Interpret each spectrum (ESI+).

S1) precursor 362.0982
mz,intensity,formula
85.0272,85,C4H5O2+
97.0278,46,C5H5O2+
125.0142,52,C7H6Cl+
139.0305,55,C8H8Cl+
143.0576,39,
154.0414,999,C8H9ClN+
166.0418,99,C9H9ClN+
168.0559,130,C9H11ClN+
178.0418,33,
196.0517,726,C10H11ClNO+
200.0474,480,C9H11ClNO2+
212.0480,39,
242.0569,225,C11H13ClNO3+
266.0584,43,C13H13ClNO3+ (C2H8O4 lost)
278.0559,48,C14H13ClNO3+ (CH8O4 lost)
280.0732,114,C14H15ClNO3+ (CH6O4 lost)
298.0848,298,C14H17ClNO4+ (CH2O2 + H2O lost)
326.0788,207,C15H17ClNO5+ (2 H2O lost)
ID: C15H21ClNO7+; most likely C15H20ClNO7 as [M+H]+. No structure assigned. tR 275 s.
Chance of each structure for C15H20ClNO7 [M+H]+: O=C(O)C(Cc1ccc(Cl)cc1)NCC1(O)OC(CO)C(O)C1O (in silico) 6% | O=C(O)C(Cc1ccc(Cl)cc1)NCC1(O)OCC(O)C(O)C1O (in silico) 4% | something else 90%

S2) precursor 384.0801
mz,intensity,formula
143.0308,276,C4H8NaO4+
156.0372,110,
168.0558,62,
170.0510,42,
198.0504,133,
201.0619,27,
202.0426,89,C12H9ClN+
244.0546,73,
264.0418,999,
268.0493,26,
282.0703,38,
286.0598,38,
300.0783,67,
322.0830,58,C14H18ClNNaO4+ (CH2O3 lost)
328.0803,44,
340.0969,138,
348.0643,24,
384.0788,75,C15H20ClNNaO7+ precursor
ID: C15H20ClNNaO7+; most likely C15H20ClNO7 as [M+Na]+. No structure assigned. This ion alone may not settle the call. tR 275 s.

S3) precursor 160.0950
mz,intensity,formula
56.0489,102,C3H6N+
58.0668,139,C3H8N+
67.0545,56,C5H7+ (C2H7NO3 lost)
68.0460,376,
69.0411,114,
70.0640,649,C4H8N+ (C3H6O3 lost)
71.9474,194,
73.0096,117,
95.0568,133,
96.0780,89,
114.0354,146,
114.0924,999,C6H12NO+ (CH2O2 lost)
142.0856,54,C7H12NO2+ (H2O lost)
ID: C7H14NO3+; most likely C7H13NO3 as [M+H]+. No structure assigned. tR 276 s.

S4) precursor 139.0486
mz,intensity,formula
66.0329,145,C4H4N+ (C2H3NO2 lost)
68.0489,44,C4H6N+ (C2HNO2 lost)
93.0437,999,C5H5N2+ (CH2O2 lost)
95.0589,86,C5H7N2+ (CO2 lost)
97.0377,26,C4H5N2O+ (C2H2O lost)
121.0381,366,C6H5N2O+ (H2O lost)
139.0519,42,
ID: [M+H]+, C6H6N2O2, O=C(O)C=Cc1c[nH]cn1, Urocanic acid [level 2]. tR 277 s.

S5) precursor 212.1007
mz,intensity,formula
54.0331,274,C3H4N+
68.0482,92,C4H6N+
81.0441,999,C4H5N2+
86.0570,136,
98.0976,23,
132.0648,209,C5H10NO3+ (C4H4N2 lost)
138.0577,28,
144.1022,84,C7H14NO2+ (C2N2O lost)
144.1109,28,
168.0672,61,
ID: C9H14N3O3+; most likely C9H13N3O3 as [M+H]+. No structure assigned. Likely class: Carboxylic acids and derivatives. tR 277 s.
Chance of each structure for C9H13N3O3 [M+H]+: O=C(O)C1CC(O)CN1Cc1cnc[nH]1 (in silico) 18% | something else 82%

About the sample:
Preparation in this study: UPLC-QTOF-MS of vinegar, positive mode.
Study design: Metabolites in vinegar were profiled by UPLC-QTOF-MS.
Method: positive mode UPLC-QTOF
Run type: pooled QC
Title: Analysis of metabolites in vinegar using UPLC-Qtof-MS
Keywords: vinegar
